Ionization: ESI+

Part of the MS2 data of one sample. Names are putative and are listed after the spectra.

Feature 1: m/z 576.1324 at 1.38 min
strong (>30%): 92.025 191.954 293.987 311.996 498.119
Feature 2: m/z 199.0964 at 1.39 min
strong (>30%): 135.080 [C9H11O+]
medium (5-30%): 107.086 [C8H11+] 111.081 [C7H11O+] 113.023 [C5H5O3+] 118.002 153.091 [C9H13O2+] 163.075 [C10H11O2+] 171.101 [C9H15O3+] 181.086 [C10H13O3+]
weak (<5%): 85.029 [C4H5O2+] 93.070 121.065
Feature 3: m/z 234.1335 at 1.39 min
strong (>30%): 135.080 [C9H11O+] 199.096 [C10H15O4+]
medium (5-30%): 107.085 [C8H11+] 153.091 [C9H13O2+] 163.075 [C10H11O2+] 171.102 [C9H15O3+] 181.086 [C10H13O3+]
weak (<5%): 111.080 113.023
Feature 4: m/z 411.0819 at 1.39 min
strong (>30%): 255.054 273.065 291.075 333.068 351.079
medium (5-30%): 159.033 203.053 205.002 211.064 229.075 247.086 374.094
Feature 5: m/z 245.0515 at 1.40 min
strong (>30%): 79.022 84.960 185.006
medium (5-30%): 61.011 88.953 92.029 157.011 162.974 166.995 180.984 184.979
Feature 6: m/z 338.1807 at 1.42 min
strong (>30%): 97.065 [C6H9O+] 123.080 [C8H11O+] 141.091 [C8H13O2+]
medium (5-30%): 92.028 159.102 [C8H15O3+] 197.974
Feature 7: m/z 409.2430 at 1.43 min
strong (>30%): 92.026 [C6H4O+•] 107.086 [C8H11+] 109.101 [C8H13+] 131.049 [C9H7O+] 133.101 [C10H13+] 135.117 [C10H15+] 175.148 [C13H19+] 193.158 [C13H21O+] 211.170 [C13H23O2+] 229.180 [C13H25O3+]
Feature 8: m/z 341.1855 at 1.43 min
strong (>30%): 341.186 [precursor]
medium (5-30%): 136.112 [C9H14N+] 160.076 [C10H10NO+]
weak (<5%): 82.065 [C5H8N+] 108.081 [C7H10N+] 110.096 [C7H12N+] 140.107 [C8H14NO+] 172.076 [C11H10NO+] 173.083 [C11H11NO+•] 176.071 [C10H10NO2+] 186.055 [C11H8NO2+] 186.091 [C12H12NO+] 200.071 [C12H10NO2+] 202.086 [C12H12NO2+] 214.086 [C13H12NO2+] 268.169 [C18H22NO+] 313.191 [C19H25N2O2+] 323.175 [C20H23N2O2+]
Feature 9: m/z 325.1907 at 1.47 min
strong (>30%): 325.191 [precursor]
medium (5-30%): 81.070 [C6H9+] 184.076 [C12H10NO+] 307.180 [C20H23N2O+]
weak (<5%): 67.055 [C5H7+] 79.055 [C6H7+] 110.096 [C7H12N+] 134.096 [C9H12N+] 160.076 [C10H10NO+] 166.123 [C10H16NO+] 172.076 [C11H10NO+] 173.084 [C11H11NO+•] 186.091 [C12H12NO+] 198.091 [C13H12NO+] 210.092 [C14H12NO+] 253.133 [C16H17N2O+] 264.138 [C18H18NO+] 279.149 [C18H19N2O+]
Feature 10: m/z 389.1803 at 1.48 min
strong (>30%): 85.065 [C5H9O+] 131.086 [C10H11+] 149.096 [C10H13O+] 191.107 [C12H15O2+] 209.117 [C12H17O3+] 227.128 [C12H19O4+]
medium (5-30%): 67.055 [C5H7+] 71.050 [C4H7O+] 79.055 [C6H7+] 105.070 [C8H9+] 107.085 [C8H11+] 111.044 [C6H7O2+] 119.086 [C9H11+] 121.101 [C9H13+] 145.101 [C11H13+] 163.112 [C11H15O+] 165.091 [C10H13O2+] 167.107 [C10H15O2+]
Feature 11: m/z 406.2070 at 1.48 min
strong (>30%): 227.128 [C12H19O4+] 406.207 [precursor]
medium (5-30%): 209.117 [C12H17O3+] 228.131 253.074 292.081 389.180 [C18H29O9+]
weak (<5%): 191.106 [C12H15O2+] 214.067 305.142
Feature 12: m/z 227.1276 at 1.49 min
strong (>30%): 85.065 [C5H9O+] 131.086 [C10H11+] 149.096 [C10H13O+] 167.107 [C10H15O2+] 191.107 [C12H15O2+] 209.117 [C12H17O3+]
medium (5-30%): 67.055 [C5H7+] 71.050 [C4H7O+] 79.055 [C6H7+] 93.070 [C7H9+] 105.070 [C8H9+] 107.086 111.044 [C6H7O2+] 119.085 [C9H11+] 121.101 145.101 [C11H13+] 163.112 [C11H15O+] 227.128 [precursor]
Feature 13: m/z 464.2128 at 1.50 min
strong (>30%): 85.029 [C4H5O2+] 105.070 [C8H9+] 127.039 [C6H7O3+] 145.049 [C6H9O4+]
medium (5-30%): 69.034 [C4H5O+] 92.028 97.029 [C5H5O2+] 109.028 [C6H5O2+] 163.060 [C6H11O5+] 285.133 [C14H21O6+] 325.113 [C12H21O10+]
Feature 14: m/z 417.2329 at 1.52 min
strong (>30%): 86.097 [C5H12N+] 189.123 [C8H17N2O3+] 201.122 [C9H17N2O3+]
medium (5-30%): 156.102 [C8H14NO2+] 229.117 [C10H17N2O4+] 342.201 [C16H28N3O5+]
Feature 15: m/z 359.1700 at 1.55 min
strong (>30%): 197.117 [C11H17O3+]
medium (5-30%): 107.086 [C8H11+] 133.101 [C10H13+] 135.117 [C10H15+] 161.096 [C11H13O+] 179.107 [C11H15O2+] 197.081 [C10H13O4+]
weak (<5%): 85.029 [C4H5O2+] 127.039 [C6H7O3+] 359.169 [precursor]
Feature 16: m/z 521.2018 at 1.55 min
strong (>30%): 131.049 [C9H7O+] 163.075 [C10H11O2+]
medium (5-30%): 92.028 103.054 [C8H7+] 133.065 [C9H9O+] 137.060 [C8H9O2+] 161.060 [C10H9O2+]
weak (<5%): 105.070 [C8H9+]
Feature 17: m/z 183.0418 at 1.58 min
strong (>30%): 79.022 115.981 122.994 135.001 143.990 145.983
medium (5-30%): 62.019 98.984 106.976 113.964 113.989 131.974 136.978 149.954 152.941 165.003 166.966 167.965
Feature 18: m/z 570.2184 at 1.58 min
strong (>30%): 137.060 [C8H9O2+] 161.059 [C10H9O2+] 162.067 [C10H10O2+•] 201.054 [C12H9O3+] 219.065 [C12H11O4+] 343.117 [C19H19O6+] 355.118
medium (5-30%): 92.027 [C6H4O+•] 119.049 [C8H7O+] 323.092 325.107 373.129 [C20H21O7+]
Feature 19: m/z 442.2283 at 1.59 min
strong (>30%): 85.029 [C4H5O2+] 118.086 127.039 [C6H7O3+] 145.050 [C6H9O4+]
medium (5-30%): 69.034 [C4H5O+] 92.029 97.029 [C5H5O2+] 109.029 [C6H5O2+] 163.060 [C6H11O5+] 263.148 [C12H23O6+] 325.112
Feature 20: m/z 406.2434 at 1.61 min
strong (>30%): 209.154 [C13H21O2+] 227.127 [C12H19O4+]
medium (5-30%): 85.065 [C5H9O+] 109.065 [C7H9O+] 109.101 [C8H13+] 131.086 [C10H11+] 133.101 [C10H13+] 151.112 [C10H15O+] 167.143 [C11H19O+] 173.133 [C13H17+] 191.143 [C13H19O+] 209.117 [C12H17O3+] 227.164 [C13H23O3+]

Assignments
1 (576.1324): No annotation.
2 (199.0964): The ion is C10H15O4+.
3 (234.1335): Likely formula C10H16O5 ([M+NH4]+, ion C10H20NO5+).
4 (411.0819): No confident match or formula.
5 (245.0515): Unassigned.
6 (338.1807): Likely formula C14H24O8 ([M+NH4]+, ion C14H28NO8+).
7 (409.2430): Likely formula C19H36O9 ([M+H]+, ion C19H37O9+).
8 (341.1855): Likely formula C20H24N2O3 ([M+H]+, ion C20H25N2O3+).
Chance of each structure for C20H24N2O3 [M+H]+: 0.13 3-hydroxyquinidine, C=CC1(O)CN2CCC1CC2C(O)c1ccnc2ccc(OC)cc12; 0.07 C=CC1CN2CCC1CC2C(O)C1=c2cc(OC)ccc2=NC(=O)C1; 0.04 Quinine N-Oxide, C=CC1C[N+]2([O-])CCC1CC2C(O)c1ccnc2ccc(OC)cc12; 0.76 something else
9 (325.1907): Level 2: Quinidine | C20H24N2O2 | [M+H]+ | C=CC1CN2CCC1CC2C(O)c1ccnc2ccc(OC)cc12. Belongs to Alkaloids and derivatives / Cinchona alkaloids.
10 (389.1803): The ion is C18H29O9+. Class: Fatty Acyls.
11 (406.2070): The ion is C18H32NO9+.
12 (227.1276): Formula C12H18O4, ion [M+H]+. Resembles 12-hydroxyjasmonic acid (O=C(O)CC1CCC(=O)C1CC=CCCO) but not peak for peak; possibly an isomer. Belongs to Lipids and lipid-like molecules / Fatty Acyls. Co-elutes with 10, which gives this ion as a fragment: possibly formed in the source.
13 (464.2128): The ion is C20H34NO11+. Class: Organooxygen compounds.
14 (417.2329): Likely formula C18H32N4O7 ([M+H]+, ion C18H33N4O7+). Class: Polypeptides.
15 (359.1700): The ion is C17H27O8+. Class: Organooxygen compounds.
16 (521.2018): The ion is C26H33O11+.
17 (183.0418): Not annotated.
18 (570.2184): Likely formula C26H32O13 ([M+NH4]+, ion C26H36NO13+).
Chance of each structure for C26H32O13 [M+NH4]+: 0.08 COc1cc(C=CC(=O)O)ccc1OC(CO)C(O)c1ccc(OC2OC(CO)C(O)C(O)C2O)c(OC)c1; 0.05 COc1cc(C(OC2OC(CO)C(O)C(O)C2O)C(CO)Oc2ccc(C=CC(=O)O)cc2OC)ccc1O (in silico); 0.87 something else
19 (442.2283): The ion is C18H36NO11+. Class: Fatty Acyls.
20 (406.2434): Likely formula C19H32O8 ([M+NH4]+, ion C19H36NO8+).
